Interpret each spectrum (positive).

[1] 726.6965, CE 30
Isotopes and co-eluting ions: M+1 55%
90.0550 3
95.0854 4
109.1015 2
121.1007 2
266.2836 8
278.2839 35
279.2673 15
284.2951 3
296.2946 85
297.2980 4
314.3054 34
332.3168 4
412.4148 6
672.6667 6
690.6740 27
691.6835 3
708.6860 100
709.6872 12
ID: [M+H]+ of Cer 45:0;O4, C45H91NO5. (p = 0.96). RT 19.5 min.
Peak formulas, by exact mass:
- 708.6860 C45H90NO4+ (H2O lost)
- 690.6740 C45H88NO3+ (2 H2O lost)
- 412.4148 C26H54NO2+
- 314.3054 C19H40NO2+
- 296.2946 C19H38NO+
- 279.2673 C19H35O+
- 278.2839 C19H36N+
- 266.2836 C18H36N+
- 95.0854 C7H11+

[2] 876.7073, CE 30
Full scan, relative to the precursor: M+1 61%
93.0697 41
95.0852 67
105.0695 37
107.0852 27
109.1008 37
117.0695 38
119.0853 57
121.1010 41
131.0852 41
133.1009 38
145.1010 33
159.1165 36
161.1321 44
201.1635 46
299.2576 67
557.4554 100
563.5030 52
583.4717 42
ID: Lipid: TG 53:9 (C56H90O6, [M+NH4]+). Only the total of carbons and double bonds is known. RT 19.6 min.
Peak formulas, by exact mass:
- 583.4717 C38H63O4+
- 563.5030 C36H67O4+
- 557.4554 C36H61O4+
- 299.2576 C18H35O3+
- 201.1635 C15H21+
- 161.1321 C12H17+
- 159.1165 C12H15+
- 145.1010 C11H13+
- 133.1009 C10H13+
- 131.0852 C10H11+
- 121.1010 C9H13+
- 119.0853 C9H11+
- 117.0695 C9H9+
- 109.1008 C8H13+
- 107.0852 C8H11+
- 105.0695 C8H9+
- 95.0852 C7H11+
- 93.0697 C7H9+

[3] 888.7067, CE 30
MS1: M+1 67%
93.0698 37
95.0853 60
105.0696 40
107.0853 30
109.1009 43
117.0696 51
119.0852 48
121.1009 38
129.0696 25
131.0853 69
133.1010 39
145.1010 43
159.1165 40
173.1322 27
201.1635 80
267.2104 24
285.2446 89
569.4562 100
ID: Composition C57H94NO6+; not identified further. Class: Glycerolipids. (p = 1.00). RT 19.6 min.
Peak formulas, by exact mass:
- 569.4562 C37H61O4+
- 285.2446 C20H31N+•
- 267.2104 C20H27+
- 201.1635 C15H21+
- 173.1322 C13H17+
- 159.1165 C12H15+
- 145.1010 C11H13+
- 133.1010 C10H13+
- 131.0853 C10H11+
- 129.0696 C10H9+
- 121.1009 C9H13+
- 119.0852 C9H11+
- 117.0696 C9H9+
- 109.1009 C8H13+
- 107.0853 C8H11+
- 105.0696 C8H9+
- 95.0853 C7H11+
- 93.0698 C7H9+

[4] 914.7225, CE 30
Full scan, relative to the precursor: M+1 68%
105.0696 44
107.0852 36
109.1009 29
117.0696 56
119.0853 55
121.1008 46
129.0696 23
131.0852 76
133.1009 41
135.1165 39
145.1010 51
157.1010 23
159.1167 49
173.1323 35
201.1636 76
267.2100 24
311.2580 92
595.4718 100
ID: Lipid: TG 56:11 (C59H92O6, [M+NH4]+). RT 19.6 min.
Peak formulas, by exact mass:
- 595.4718 C39H63O4+
- 311.2580 C19H35O3+
- 267.2100 C20H27+
- 201.1636 C15H21+
- 173.1323 C13H17+
- 159.1167 C12H15+
- 157.1010 C12H13+
- 145.1010 C11H13+
- 135.1165 C10H15+
- 133.1009 C10H13+
- 131.0852 C10H11+
- 129.0696 C10H9+
- 121.1008 C9H13+
- 119.0853 C9H11+
- 117.0696 C9H9+
- 109.1009 C8H13+
- 107.0852 C8H11+
- 105.0696 C8H9+

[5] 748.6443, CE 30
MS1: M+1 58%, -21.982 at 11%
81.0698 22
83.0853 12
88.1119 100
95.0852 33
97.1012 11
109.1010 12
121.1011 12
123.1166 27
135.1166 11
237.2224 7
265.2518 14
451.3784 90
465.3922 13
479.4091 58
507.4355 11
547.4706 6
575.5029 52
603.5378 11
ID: Composition C46H86NO6+; not identified further. (p = 0.98). RT 19.6 min.
Peak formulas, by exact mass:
- 575.5029 C37H67O4+ (C9H19NO2 lost)
- 547.4706 C35H63O4+
- 479.4091 C30H55O4+
- 465.3922 C29H53O4+
- 451.3784 C28H51O4+
- 265.2518 C18H33O+
- 135.1166 C10H15+
- 123.1166 C9H15+
- 121.1011 C9H13+
- 109.1010 C8H13+
- 97.1012 C7H13+
- 95.0852 C7H11+
- 83.0853 C6H11+
- 81.0698 C6H9+

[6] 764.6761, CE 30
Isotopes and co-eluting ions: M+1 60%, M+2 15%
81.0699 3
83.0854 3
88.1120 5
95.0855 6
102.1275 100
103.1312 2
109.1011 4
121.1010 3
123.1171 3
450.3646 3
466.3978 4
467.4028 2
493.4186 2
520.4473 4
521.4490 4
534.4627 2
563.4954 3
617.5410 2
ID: Composition C47H90NO6+; not identified further. Class: Glycerolipids. (p = 0.90). RT 19.6 min.
Peak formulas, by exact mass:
- 95.0855 C7H11+

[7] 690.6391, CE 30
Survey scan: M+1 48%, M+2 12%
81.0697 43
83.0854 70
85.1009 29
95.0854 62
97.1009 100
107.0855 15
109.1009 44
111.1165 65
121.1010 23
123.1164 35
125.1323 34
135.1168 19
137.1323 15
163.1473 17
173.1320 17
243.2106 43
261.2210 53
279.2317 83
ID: Composition C44H84NO4+; not identified further. (p = 0.91). RT 19.6 min.
Peak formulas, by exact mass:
- 279.2317 C18H31O2+
- 261.2210 C18H29O+
- 243.2106 C18H27+
- 173.1320 C13H17+
- 163.1473 C12H19+
- 137.1323 C10H17+
- 135.1168 C10H15+
- 125.1323 C9H17+
- 123.1164 C9H15+
- 121.1010 C9H13+
- 111.1165 C8H15+
- 109.1009 C8H13+
- 107.0855 C8H11+
- 97.1009 C7H13+
- 95.0854 C7H11+
- 85.1009 C6H13+
- 83.0854 C6H11+
- 81.0697 C6H9+

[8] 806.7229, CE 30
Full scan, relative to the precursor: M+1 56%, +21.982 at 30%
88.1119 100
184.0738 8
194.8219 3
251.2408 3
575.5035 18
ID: Composition C50H96NO6+; not identified further. Class: Glycerolipids. (p = 0.94). RT 19.6 min.
Peak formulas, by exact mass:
- 575.5035 C37H67O4+

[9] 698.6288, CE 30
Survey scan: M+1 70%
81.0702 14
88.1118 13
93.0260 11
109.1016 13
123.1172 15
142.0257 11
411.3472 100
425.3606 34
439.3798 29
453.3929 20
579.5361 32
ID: Composition C42H84NO6+; not identified further. Class: Glycerolipids. (p = 0.99). RT 19.6 min.
Peak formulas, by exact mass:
- 579.5361 C40H69NO+•
- 453.3929 C28H53O4+
- 425.3606 C26H49O4+
- 411.3472 C25H47O4+
- 142.0257 C6H6O4+•
- 123.1172 C9H15+
- 109.1016 C8H13+
- 81.0702 C6H9+

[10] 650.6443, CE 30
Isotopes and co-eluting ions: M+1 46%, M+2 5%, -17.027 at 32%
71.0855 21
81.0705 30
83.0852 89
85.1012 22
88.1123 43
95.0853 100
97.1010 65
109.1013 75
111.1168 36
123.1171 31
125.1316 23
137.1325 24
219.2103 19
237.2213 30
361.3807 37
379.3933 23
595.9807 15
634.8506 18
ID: Composition C42H84NO3+; not identified further. (p = 0.99). RT 19.6 min.
Peak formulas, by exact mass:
- 379.3933 C26H51O+
- 237.2213 C16H29O+
- 219.2103 C16H27+
- 137.1325 C10H17+
- 125.1316 C9H17+
- 123.1171 C9H15+
- 111.1168 C8H15+
- 109.1013 C8H13+
- 97.1010 C7H13+
- 95.0853 C7H11+
- 85.1012 C6H13+
- 83.0852 C6H11+
- 81.0705 C6H9+
- 71.0855 C5H11+

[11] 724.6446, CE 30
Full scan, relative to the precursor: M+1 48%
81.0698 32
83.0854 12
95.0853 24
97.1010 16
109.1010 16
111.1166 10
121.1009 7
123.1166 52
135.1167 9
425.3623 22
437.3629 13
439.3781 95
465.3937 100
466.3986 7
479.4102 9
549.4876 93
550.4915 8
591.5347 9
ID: triacylglycerol; TG 41:1; C44H82O6; [M+NH4]+. RT 19.6 min.
Peak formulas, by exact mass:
- 591.5347 C38H71O4+ (C6H15NO2 lost)
- 549.4876 C35H65O4+ (C9H21NO2 lost)
- 465.3937 C29H53O4+
- 439.3781 C27H51O4+
- 437.3629 C27H49O4+
- 425.3623 C26H49O4+
- 135.1167 C10H15+
- 123.1166 C9H15+
- 121.1009 C9H13+
- 111.1166 C8H15+
- 109.1010 C8H13+
- 97.1010 C7H13+
- 95.0853 C7H11+
- 83.0854 C6H11+
- 81.0698 C6H9+

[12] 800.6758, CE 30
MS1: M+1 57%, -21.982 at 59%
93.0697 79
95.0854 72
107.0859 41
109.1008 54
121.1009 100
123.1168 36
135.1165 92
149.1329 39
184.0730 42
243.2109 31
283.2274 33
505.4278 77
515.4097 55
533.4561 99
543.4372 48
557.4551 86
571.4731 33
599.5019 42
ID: The ion is best explained as C50H90NO6+. RT 19.6 min.
Peak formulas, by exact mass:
- 599.5019 C39H67O4+
- 557.4551 C36H61O4+
- 533.4561 C34H61O4+
- 515.4097 C33H55O4+
- 243.2109 C18H27+
- 184.0730 C9H12O4+•
- 149.1329 C11H17+
- 135.1165 C10H15+
- 123.1168 C9H15+
- 121.1009 C9H13+
- 109.1008 C8H13+
- 107.0859 C8H11+
- 95.0854 C7H11+
- 93.0697 C7H9+

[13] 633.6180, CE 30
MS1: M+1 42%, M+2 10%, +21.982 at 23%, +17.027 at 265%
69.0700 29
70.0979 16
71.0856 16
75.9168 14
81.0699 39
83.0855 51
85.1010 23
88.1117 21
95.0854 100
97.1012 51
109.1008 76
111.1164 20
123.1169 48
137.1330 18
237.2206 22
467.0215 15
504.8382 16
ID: Best ion formula, uncertain: C42H81O3+. Another ion of the same compound would help confirm this. (p = 0.71). RT 19.6 min.
Peak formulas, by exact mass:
- 237.2206 C16H29O+
- 137.1330 C10H17+
- 123.1169 C9H15+
- 111.1164 C8H15+
- 109.1008 C8H13+
- 97.1012 C7H13+
- 95.0854 C7H11+
- 85.1010 C6H13+
- 83.0855 C6H11+
- 81.0699 C6H9+
- 71.0856 C5H11+
- 69.0700 C5H9+

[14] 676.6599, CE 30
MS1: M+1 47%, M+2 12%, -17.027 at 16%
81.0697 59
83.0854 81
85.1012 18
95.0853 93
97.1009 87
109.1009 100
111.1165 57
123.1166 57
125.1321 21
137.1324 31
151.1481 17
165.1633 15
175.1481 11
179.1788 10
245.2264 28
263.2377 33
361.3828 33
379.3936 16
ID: Composition C44H86NO3+; not identified further. (p = 0.99). RT 19.7 min.
Peak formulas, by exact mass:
- 379.3936 C26H51O+
- 361.3828 C26H49+
- 245.2264 C18H29+
- 179.1788 C13H23+
- 175.1481 C13H19+
- 165.1633 C12H21+
- 151.1481 C11H19+
- 137.1324 C10H17+
- 125.1321 C9H17+
- 123.1166 C9H15+
- 111.1165 C8H15+
- 109.1009 C8H13+
- 97.1009 C7H13+
- 95.0853 C7H11+
- 85.1012 C6H13+
- 83.0854 C6H11+
- 81.0697 C6H9+

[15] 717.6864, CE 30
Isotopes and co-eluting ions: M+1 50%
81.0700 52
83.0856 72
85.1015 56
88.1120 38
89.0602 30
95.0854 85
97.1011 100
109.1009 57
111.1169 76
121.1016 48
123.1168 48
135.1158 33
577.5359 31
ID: Best ion formula, uncertain: C46H89N2O3+. Another ion of the same compound would help confirm this. (p = 0.58). RT 19.7 min.
Peak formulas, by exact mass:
- 135.1158 C10H15+
- 123.1168 C9H15+
- 121.1016 C9H13+
- 111.1169 C8H15+
- 109.1009 C8H13+
- 97.1011 C7H13+
- 95.0854 C7H11+
- 88.1120 C5H14N+
- 85.1015 C6H13+
- 83.0856 C6H11+
- 81.0700 C6H9+

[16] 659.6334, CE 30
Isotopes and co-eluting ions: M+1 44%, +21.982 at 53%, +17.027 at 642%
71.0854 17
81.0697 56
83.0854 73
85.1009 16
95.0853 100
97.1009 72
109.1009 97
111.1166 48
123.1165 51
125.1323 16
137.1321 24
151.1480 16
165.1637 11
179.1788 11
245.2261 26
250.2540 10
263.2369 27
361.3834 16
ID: Best ion formula, uncertain: C44H83O3+. Another ion of the same compound would help confirm this. (p = 0.85). RT 19.7 min.
Peak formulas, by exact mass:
- 263.2369 C18H31O+
- 245.2261 C18H29+
- 179.1788 C13H23+
- 165.1637 C12H21+
- 151.1480 C11H19+
- 137.1321 C10H17+
- 125.1323 C9H17+
- 123.1165 C9H15+
- 111.1166 C8H15+
- 109.1009 C8H13+
- 97.1009 C7H13+
- 95.0853 C7H11+
- 85.1009 C6H13+
- 83.0854 C6H11+
- 81.0697 C6H9+
- 71.0854 C5H11+

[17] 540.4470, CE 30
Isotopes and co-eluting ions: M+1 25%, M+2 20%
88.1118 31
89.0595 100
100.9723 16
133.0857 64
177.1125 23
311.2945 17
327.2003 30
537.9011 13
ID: Composition C28H62NO8+; not identified further. Class: Organooxygen compounds. (p = 0.98). RT 19.7 min.
Peak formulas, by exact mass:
- 327.2003 C14H31O8+

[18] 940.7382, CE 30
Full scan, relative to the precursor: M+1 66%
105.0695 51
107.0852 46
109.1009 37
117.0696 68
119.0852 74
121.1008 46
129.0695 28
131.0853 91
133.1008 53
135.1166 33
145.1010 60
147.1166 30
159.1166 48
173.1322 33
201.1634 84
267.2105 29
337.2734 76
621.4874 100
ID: Lipid: TG 58:12 (C61H94O6, [M+NH4]+). RT 19.7 min.
Peak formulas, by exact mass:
- 621.4874 C41H65O4+
- 337.2734 C21H37O3+
- 267.2105 C20H27+
- 201.1634 C15H21+
- 173.1322 C13H17+
- 159.1166 C12H15+
- 147.1166 C11H15+
- 145.1010 C11H13+
- 135.1166 C10H15+
- 133.1008 C10H13+
- 131.0853 C10H11+
- 129.0695 C10H9+
- 121.1008 C9H13+
- 119.0852 C9H11+
- 117.0696 C9H9+
- 109.1009 C8H13+
- 107.0852 C8H11+
- 105.0695 C8H9+

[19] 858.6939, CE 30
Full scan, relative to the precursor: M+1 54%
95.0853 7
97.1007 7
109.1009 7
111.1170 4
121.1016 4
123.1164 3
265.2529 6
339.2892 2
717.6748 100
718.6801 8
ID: phosphatidylethanolamine; PE 44:1; C49H96NO8P; [M+H]+. RT 19.7 min.
Peak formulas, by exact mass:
- 717.6748 C47H89O4+ (C2H8NO4P lost)
- 265.2529 C18H33O+
- 121.1016 C9H13+
- 109.1009 C8H13+
- 97.1007 C7H13+
- 95.0853 C7H11+

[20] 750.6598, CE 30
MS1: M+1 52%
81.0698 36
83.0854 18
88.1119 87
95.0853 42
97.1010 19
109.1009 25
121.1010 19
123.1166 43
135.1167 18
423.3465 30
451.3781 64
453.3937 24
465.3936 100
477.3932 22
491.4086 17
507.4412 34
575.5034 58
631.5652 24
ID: Composition C46H88NO6+; not identified further. (p = 1.00). RT 19.7 min.
Peak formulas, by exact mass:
- 631.5652 C41H75O4+ (C5H13NO2 lost)
- 575.5034 C37H67O4+ (C9H21NO2 lost)
- 507.4412 C32H59O4+
- 491.4086 C31H55O4+
- 477.3932 C30H53O4+
- 465.3936 C29H53O4+
- 453.3937 C28H53O4+
- 451.3781 C28H51O4+
- 423.3465 C26H47O4+
- 135.1167 C10H15+
- 123.1166 C9H15+
- 121.1010 C9H13+
- 109.1009 C8H13+
- 97.1010 C7H13+
- 95.0853 C7H11+
- 83.0854 C6H11+
- 81.0698 C6H9+

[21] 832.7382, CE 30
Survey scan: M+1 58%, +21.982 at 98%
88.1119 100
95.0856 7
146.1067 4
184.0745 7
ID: Composition C52H98NO6+; not identified further. Class: Glycerolipids. (p = 0.96). RT 19.8 min.
Peak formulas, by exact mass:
- 184.0745 C12H10NO+
- 95.0856 C7H11+

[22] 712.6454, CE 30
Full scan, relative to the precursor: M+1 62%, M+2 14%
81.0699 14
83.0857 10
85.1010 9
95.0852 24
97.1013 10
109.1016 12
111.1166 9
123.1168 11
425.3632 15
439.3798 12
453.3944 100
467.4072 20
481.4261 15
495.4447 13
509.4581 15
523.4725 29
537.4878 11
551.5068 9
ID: triacylglycerol; TG 40:0; C43H82O6; [M+NH4]+. RT 19.8 min.
Peak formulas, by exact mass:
- 537.4878 C34H65O4+ (C9H21NO2 lost)
- 523.4725 C33H63O4+ (C10H23NO2 lost)
- 467.4072 C29H55O4+
- 123.1168 C9H15+
- 111.1166 C8H15+
- 109.1016 C8H13+
- 97.1013 C7H13+
- 95.0852 C7H11+
- 85.1010 C6H13+
- 83.0857 C6H11+
- 81.0699 C6H9+

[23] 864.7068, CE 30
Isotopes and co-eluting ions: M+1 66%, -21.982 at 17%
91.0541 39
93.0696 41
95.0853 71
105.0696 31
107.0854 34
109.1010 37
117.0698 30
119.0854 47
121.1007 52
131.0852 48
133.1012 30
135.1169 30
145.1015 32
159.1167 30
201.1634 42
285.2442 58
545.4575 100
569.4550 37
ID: Composition C55H94NO6+; not identified further. (p = 0.99). RT 19.8 min.
Peak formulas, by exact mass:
- 569.4550 C37H61O4+
- 545.4575 C38H59NO+•
- 285.2442 C20H31N+•
- 201.1634 C15H21+
- 159.1167 C12H15+
- 145.1015 C11H13+
- 135.1169 C10H15+
- 133.1012 C10H13+
- 131.0852 C10H11+
- 121.1007 C9H13+
- 119.0854 C9H11+
- 117.0698 C9H9+
- 109.1010 C8H13+
- 107.0854 C8H11+
- 105.0696 C8H9+
- 95.0853 C7H11+
- 93.0696 C7H9+
- 91.0541 C7H7+

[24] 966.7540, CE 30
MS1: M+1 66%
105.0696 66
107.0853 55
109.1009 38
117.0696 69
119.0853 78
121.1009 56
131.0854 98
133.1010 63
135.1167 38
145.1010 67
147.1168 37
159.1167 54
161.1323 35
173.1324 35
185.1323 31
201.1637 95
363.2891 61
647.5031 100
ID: triacylglycerol; TG 60:13; C63H96O6; [M+NH4]+. RT 19.8 min.
Peak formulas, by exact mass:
- 647.5031 C43H67O4+
- 363.2891 C23H39O3+
- 201.1637 C15H21+
- 185.1323 C14H17+
- 173.1324 C13H17+
- 161.1323 C12H17+
- 159.1167 C12H15+
- 147.1168 C11H15+
- 145.1010 C11H13+
- 135.1167 C10H15+
- 133.1010 C10H13+
- 131.0854 C10H11+
- 121.1009 C9H13+
- 119.0853 C9H11+
- 117.0696 C9H9+
- 109.1009 C8H13+
- 107.0853 C8H11+
- 105.0696 C8H9+

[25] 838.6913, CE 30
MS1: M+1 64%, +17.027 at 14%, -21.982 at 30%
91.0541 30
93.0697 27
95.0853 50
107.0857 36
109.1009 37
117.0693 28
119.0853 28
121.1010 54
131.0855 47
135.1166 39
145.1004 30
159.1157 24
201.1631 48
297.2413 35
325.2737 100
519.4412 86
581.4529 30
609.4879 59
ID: [M+NH4]+ of TG 50:7, C53H88O6 (rule-based lipid annotation). RT 19.8 min.
Peak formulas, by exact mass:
- 609.4879 C40H65O4+
- 519.4412 C33H59O4+
- 325.2737 C20H37O3+
- 297.2413 C18H33O3+
- 201.1631 C15H21+
- 159.1157 C12H15+
- 145.1004 C11H13+
- 135.1166 C10H15+
- 131.0855 C10H11+
- 121.1010 C9H13+
- 119.0853 C9H11+
- 117.0693 C9H9+
- 109.1009 C8H13+
- 107.0857 C8H11+
- 95.0853 C7H11+
- 93.0697 C7H9+
- 91.0541 C7H7+

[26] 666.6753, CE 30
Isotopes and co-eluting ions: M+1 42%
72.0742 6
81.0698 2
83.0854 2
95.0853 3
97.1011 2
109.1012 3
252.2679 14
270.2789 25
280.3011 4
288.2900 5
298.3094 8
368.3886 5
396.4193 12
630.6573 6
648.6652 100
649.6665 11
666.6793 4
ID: Ion C43H88NO3+, likely [M+H]+ of C43H87NO3; structure open. Class: Sphingolipids. (p = 0.99). RT 19.8 min.
Peak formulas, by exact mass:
- 666.6793 precursor
- 648.6652 C43H86NO2+ (H2O lost)
- 396.4193 C26H54NO+
- 368.3886 C24H50NO+
- 298.3094 C19H40NO+
- 288.2900 C17H38NO2+
- 270.2789 C17H36NO+
- 252.2679 C17H34N+

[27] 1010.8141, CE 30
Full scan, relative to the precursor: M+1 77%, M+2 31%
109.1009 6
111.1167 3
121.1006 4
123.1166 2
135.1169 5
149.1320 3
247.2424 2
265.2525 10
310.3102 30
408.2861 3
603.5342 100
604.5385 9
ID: Ion C59H113NO9P+, likely [M+H]+ of C59H112NO9P; structure open. Class: Glycerophospholipids. (p = 0.94). RT 19.8 min.
Peak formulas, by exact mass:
- 603.5342 C39H71O4+
- 310.3102 C20H40NO+
- 265.2525 C18H33O+
- 135.1169 C10H15+
- 121.1006 C9H13+
- 109.1009 C8H13+
Structure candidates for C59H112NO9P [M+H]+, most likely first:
- CCCCCCCCC=CCCCCCCCC(=O)OCC(COP(=O)(O)OCCNC(=O)CCCCCCCCCCCCCCCCC)OC(=O)CCCCCCCC=CCCCCCCCC, p=44%
- none of these, p=56%

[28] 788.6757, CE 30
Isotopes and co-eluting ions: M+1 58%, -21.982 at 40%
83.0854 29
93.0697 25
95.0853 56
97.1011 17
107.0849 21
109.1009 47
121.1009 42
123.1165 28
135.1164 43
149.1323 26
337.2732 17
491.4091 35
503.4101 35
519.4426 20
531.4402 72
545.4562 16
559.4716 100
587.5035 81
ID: Composition C49H90NO6+; not identified further. Class: Glycerolipids. (p = 0.97). RT 19.8 min.
Peak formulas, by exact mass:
- 587.5035 C38H67O4+
- 559.4716 C36H63O4+
- 545.4562 C35H61O4+
- 531.4402 C34H59O4+
- 491.4091 C31H55O4+
- 337.2732 C21H37O3+
- 149.1323 C11H17+
- 135.1164 C10H15+
- 123.1165 C9H15+
- 121.1009 C9H13+
- 109.1009 C8H13+
- 107.0849 C8H11+
- 97.1011 C7H13+
- 95.0853 C7H11+
- 93.0697 C7H9+
- 83.0854 C6H11+

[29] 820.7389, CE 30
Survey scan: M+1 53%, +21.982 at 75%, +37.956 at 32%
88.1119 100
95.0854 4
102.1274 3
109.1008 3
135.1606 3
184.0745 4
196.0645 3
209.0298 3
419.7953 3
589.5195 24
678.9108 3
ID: Composition C51H98NO6+; not identified further. Class: Glycerolipids. (p = 0.99). RT 19.8 min.
Peak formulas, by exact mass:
- 589.5195 C38H69O4+
- 184.0745 C12H10NO+

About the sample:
Species: Caenorhabditis elegans
Mass spectrometer: Thermo Orbitrap ID-X Tribrid
Time: day 1 adult
Method: positive mode lipidomics, C18
Genotype: wild type
Medium: NGM plates with OP50, 51 mM NaCl
Material: whole worms (day 1 adults)
Sample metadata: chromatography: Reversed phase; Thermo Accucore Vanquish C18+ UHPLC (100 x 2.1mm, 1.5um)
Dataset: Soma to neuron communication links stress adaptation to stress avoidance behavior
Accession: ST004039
